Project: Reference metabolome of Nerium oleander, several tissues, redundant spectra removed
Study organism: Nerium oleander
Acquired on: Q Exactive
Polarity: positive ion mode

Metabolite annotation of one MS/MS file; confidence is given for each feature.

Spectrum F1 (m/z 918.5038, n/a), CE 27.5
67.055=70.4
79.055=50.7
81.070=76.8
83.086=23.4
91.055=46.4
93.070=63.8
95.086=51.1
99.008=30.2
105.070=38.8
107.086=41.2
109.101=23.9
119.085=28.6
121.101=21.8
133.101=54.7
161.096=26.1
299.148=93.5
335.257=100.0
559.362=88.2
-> Likely formula C45H72O18 ([M+NH4]+, ion C45H76NO18+). Confidence 0.90.
Assigned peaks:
m/z 559.362 C33H51O7+
m/z 335.257 C21H35O3+
m/z 299.148 C15H23O6+
m/z 161.096 C11H13O+
m/z 133.101 C10H13+
m/z 121.101 C9H13+
m/z 119.085 C9H11+
m/z 109.101 C8H13+
m/z 107.086 C8H11+
m/z 105.070 C8H9+
m/z 99.008 C4H3O3+
m/z 95.086 C7H11+
m/z 93.070 C7H9+
m/z 91.055 C7H7+
m/z 83.086 C6H11+
m/z 81.070 C6H9+
m/z 79.055 C6H7+
m/z 67.055 C5H7+

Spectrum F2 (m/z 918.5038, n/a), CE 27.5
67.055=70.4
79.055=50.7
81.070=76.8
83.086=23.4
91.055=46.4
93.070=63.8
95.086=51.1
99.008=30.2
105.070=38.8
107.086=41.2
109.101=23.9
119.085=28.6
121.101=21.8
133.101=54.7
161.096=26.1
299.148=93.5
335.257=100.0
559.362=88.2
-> Likely formula C45H72O18 ([M+NH4]+, ion C45H76NO18+). Confidence 0.90.
Assigned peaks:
m/z 559.362 C33H51O7+
m/z 335.257 C21H35O3+
m/z 299.148 C15H23O6+
m/z 161.096 C11H13O+
m/z 133.101 C10H13+
m/z 121.101 C9H13+
m/z 119.085 C9H11+
m/z 109.101 C8H13+
m/z 107.086 C8H11+
m/z 105.070 C8H9+
m/z 99.008 C4H3O3+
m/z 95.086 C7H11+
m/z 93.070 C7H9+
m/z 91.055 C7H7+
m/z 83.086 C6H11+
m/z 81.070 C6H9+
m/z 79.055 C6H7+
m/z 67.055 C5H7+

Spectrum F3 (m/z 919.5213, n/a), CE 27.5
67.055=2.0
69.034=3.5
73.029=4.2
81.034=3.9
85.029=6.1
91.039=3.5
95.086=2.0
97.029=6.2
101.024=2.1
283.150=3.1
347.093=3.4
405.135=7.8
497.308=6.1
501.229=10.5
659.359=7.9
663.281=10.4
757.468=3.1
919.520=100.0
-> Likely formula C44H80O18 ([M+Na]+, ion C44H80NaO18+). Class: Saccharolipids. Confidence 0.93.
Assigned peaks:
m/z 919.520 precursor
m/z 757.468 C38H70NaO13+
m/z 663.281 C28H48NaO16+
m/z 659.359 C31H56NaO13+
m/z 501.229 C22H38NaO11+
m/z 497.308 C25H46NaO8+
m/z 405.135 C15H26NaO11+
m/z 347.093 C12H20NaO10+
m/z 101.024 C4H5O3+
m/z 97.029 C5H5O2+
m/z 95.086 C7H11+
m/z 91.039 C3H7O3+
m/z 85.029 C4H5O2+
m/z 81.034 C5H5O+
m/z 73.029 C3H5O2+
m/z 69.034 C4H5O+
m/z 67.055 C5H7+

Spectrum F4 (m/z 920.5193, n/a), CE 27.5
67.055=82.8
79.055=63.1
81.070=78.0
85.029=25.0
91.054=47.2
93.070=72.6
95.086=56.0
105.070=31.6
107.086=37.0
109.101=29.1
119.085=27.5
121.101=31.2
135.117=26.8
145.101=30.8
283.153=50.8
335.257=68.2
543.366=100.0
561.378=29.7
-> Likely formula C45H74O18 ([M+NH4]+, ion C45H78NO18+). Confidence 0.95.
Assigned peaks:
m/z 561.378 C33H53O7+
m/z 543.366 C33H51O6+
m/z 335.257 C21H35O3+
m/z 145.101 C11H13+
m/z 135.117 C10H15+
m/z 121.101 C9H13+
m/z 119.085 C9H11+
m/z 109.101 C8H13+
m/z 107.086 C8H11+
m/z 105.070 C8H9+
m/z 95.086 C7H11+
m/z 93.070 C7H9+
m/z 91.054 C7H7+
m/z 85.029 C4H5O2+
m/z 81.070 C6H9+
m/z 79.055 C6H7+
m/z 67.055 C5H7+

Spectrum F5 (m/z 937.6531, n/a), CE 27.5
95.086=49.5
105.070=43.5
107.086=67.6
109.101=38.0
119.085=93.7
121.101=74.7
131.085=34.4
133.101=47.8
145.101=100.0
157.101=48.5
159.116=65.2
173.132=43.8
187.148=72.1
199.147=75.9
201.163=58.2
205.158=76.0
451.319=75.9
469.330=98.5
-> Composition C60H89O8+; not identified further. Confidence 0.94.
Assigned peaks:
m/z 469.330 C30H45O4+
m/z 451.319 C30H43O3+
m/z 205.158 C14H21O+
m/z 201.163 C15H21+
m/z 199.147 C15H19+
m/z 187.148 C14H19+
m/z 173.132 C13H17+
m/z 159.116 C12H15+
m/z 157.101 C12H13+
m/z 145.101 C11H13+
m/z 133.101 C10H13+
m/z 131.085 C10H11+
m/z 121.101 C9H13+
m/z 119.085 C9H11+
m/z 109.101 C8H13+
m/z 107.086 C8H11+
m/z 105.070 C8H9+
m/z 95.086 C7H11+

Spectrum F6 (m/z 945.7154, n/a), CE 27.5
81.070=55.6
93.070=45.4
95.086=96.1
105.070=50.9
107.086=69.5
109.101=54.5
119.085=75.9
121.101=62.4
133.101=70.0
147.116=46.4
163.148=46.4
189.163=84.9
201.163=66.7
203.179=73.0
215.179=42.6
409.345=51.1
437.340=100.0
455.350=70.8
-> Composition C60H97O8+; not identified further. Confidence 0.99.
Assigned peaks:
m/z 455.350 C30H47O3+
m/z 437.340 C30H45O2+
m/z 409.345 C29H45O+
m/z 215.179 C16H23+
m/z 203.179 C15H23+
m/z 201.163 C15H21+
m/z 189.163 C14H21+
m/z 163.148 C12H19+
m/z 147.116 C11H15+
m/z 133.101 C10H13+
m/z 121.101 C9H13+
m/z 119.085 C9H11+
m/z 109.101 C8H13+
m/z 107.086 C8H11+
m/z 105.070 C8H9+
m/z 95.086 C7H11+
m/z 93.070 C7H9+
m/z 81.070 C6H9+

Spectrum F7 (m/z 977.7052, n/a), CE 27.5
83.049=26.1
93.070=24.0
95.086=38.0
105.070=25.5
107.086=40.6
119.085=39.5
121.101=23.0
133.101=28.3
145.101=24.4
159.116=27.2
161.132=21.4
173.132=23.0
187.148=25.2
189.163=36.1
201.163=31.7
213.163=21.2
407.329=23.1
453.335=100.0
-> Composition C60H97O10+; not identified further. Confidence 0.93.
Assigned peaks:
m/z 453.335 C30H45O3+
m/z 407.329 C29H43O+
m/z 213.163 C16H21+
m/z 201.163 C15H21+
m/z 189.163 C14H21+
m/z 187.148 C14H19+
m/z 173.132 C13H17+
m/z 161.132 C12H17+
m/z 159.116 C12H15+
m/z 145.101 C11H13+
m/z 133.101 C10H13+
m/z 121.101 C9H13+
m/z 119.085 C9H11+
m/z 107.086 C8H11+
m/z 105.070 C8H9+
m/z 95.086 C7H11+
m/z 93.070 C7H9+
m/z 83.049 C5H7O+
Candidates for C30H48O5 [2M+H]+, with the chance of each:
CC1(C)OC(=O)C23CCC1C2(O)CCC1(C)C3CCC2C3(C)CCC(O)C(C)(CO)C3CCC21C: 0.12
other: 0.88

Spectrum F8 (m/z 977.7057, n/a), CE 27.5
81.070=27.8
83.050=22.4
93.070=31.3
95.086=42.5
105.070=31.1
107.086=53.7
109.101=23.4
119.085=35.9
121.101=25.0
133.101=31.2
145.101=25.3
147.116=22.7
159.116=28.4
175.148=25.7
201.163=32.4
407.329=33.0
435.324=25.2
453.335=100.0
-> Composition C60H97O10+; not identified further. Class: Prenol lipids. Confidence 0.99.
Assigned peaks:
m/z 453.335 C30H45O3+
m/z 435.324 C30H43O2+
m/z 407.329 C29H43O+
m/z 201.163 C15H21+
m/z 175.148 C13H19+
m/z 159.116 C12H15+
m/z 147.116 C11H15+
m/z 145.101 C11H13+
m/z 133.101 C10H13+
m/z 121.101 C9H13+
m/z 119.085 C9H11+
m/z 109.101 C8H13+
m/z 107.086 C8H11+
m/z 105.070 C8H9+
m/z 95.086 C7H11+
m/z 93.070 C7H9+
m/z 83.050 C5H7O+
m/z 81.070 C6H9+
Candidates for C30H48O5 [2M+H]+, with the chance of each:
Asiatic Acid, CC1CCC2(C(=O)O)CCC3(C)C(=CCC4C5(C)CC(O)C(O)C(C)(CO)C5CCC43C)C2C1C: 0.27
euscaphic acid, CC1CCC2(C(=O)O)CCC3(C)C(=CCC4C5(C)CC(O)C(O)C(C)(C)C5CCC43C)C2C1(C)O: 0.18
bayogenin, CC1(C)CCC2(C(=O)O)CCC3(C)C(=CCC4C5(C)CC(O)C(O)C(C)(CO)C5CCC43C)C2C1: 0.11
arjunic acid, CC1(C)CCC2(C(=O)O)CCC3(C)C(=CCC4C5(C)CC(O)C(O)C(C)(C)C5CCC43C)C2C1O: 0.05
other: 0.39

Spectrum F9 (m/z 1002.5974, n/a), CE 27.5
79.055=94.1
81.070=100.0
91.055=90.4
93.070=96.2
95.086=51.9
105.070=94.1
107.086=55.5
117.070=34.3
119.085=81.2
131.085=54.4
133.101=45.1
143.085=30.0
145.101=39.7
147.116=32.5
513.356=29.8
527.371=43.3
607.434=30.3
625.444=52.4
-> Ion formula probably C51H88NO18+. Confidence 0.63.
Assigned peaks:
m/z 625.444 C39H61O6+
m/z 513.356 C32H49O5+
m/z 147.116 C11H15+
m/z 145.101 C11H13+
m/z 143.085 C11H11+
m/z 133.101 C10H13+
m/z 131.085 C10H11+
m/z 119.085 C9H11+
m/z 117.070 C9H9+
m/z 107.086 C8H11+
m/z 105.070 C8H9+
m/z 95.086 C7H11+
m/z 93.070 C7H9+
m/z 91.055 C7H7+
m/z 81.070 C6H9+
m/z 79.055 C6H7+

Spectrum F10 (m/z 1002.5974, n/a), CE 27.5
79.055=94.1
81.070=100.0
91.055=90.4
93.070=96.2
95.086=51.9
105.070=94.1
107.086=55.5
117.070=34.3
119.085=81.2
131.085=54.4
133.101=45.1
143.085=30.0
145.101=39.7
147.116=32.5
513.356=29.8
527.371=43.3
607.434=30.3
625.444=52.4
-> Ion formula probably C51H88NO18+. Confidence 0.63.
Assigned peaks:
m/z 625.444 C39H61O6+
m/z 513.356 C32H49O5+
m/z 147.116 C11H15+
m/z 145.101 C11H13+
m/z 143.085 C11H11+
m/z 133.101 C10H13+
m/z 131.085 C10H11+
m/z 119.085 C9H11+
m/z 117.070 C9H9+
m/z 107.086 C8H11+
m/z 105.070 C8H9+
m/z 95.086 C7H11+
m/z 93.070 C7H9+
m/z 91.055 C7H7+
m/z 81.070 C6H9+
m/z 79.055 C6H7+

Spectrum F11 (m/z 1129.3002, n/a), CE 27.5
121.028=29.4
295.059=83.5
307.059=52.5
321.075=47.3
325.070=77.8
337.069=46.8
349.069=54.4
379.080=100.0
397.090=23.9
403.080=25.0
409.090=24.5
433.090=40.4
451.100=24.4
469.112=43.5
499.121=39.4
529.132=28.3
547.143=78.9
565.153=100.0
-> Composition C52H57O28+; not identified further. Confidence 1.00.
Assigned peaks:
m/z 499.121 C25H23O11+
m/z 469.112 C24H21O10+
m/z 451.100 C24H19O9+
m/z 433.090 C24H17O8+
m/z 409.090 C22H17O8+
m/z 403.080 C23H15O7+
m/z 397.090 C21H17O8+
m/z 379.080 C21H15O7+
m/z 349.069 C20H13O6+
m/z 337.069 C19H13O6+
m/z 325.070 C18H13O6+
m/z 321.075 C19H13O5+
m/z 307.059 C18H11O5+
m/z 295.059 C17H11O5+
m/z 121.028 C7H5O2+
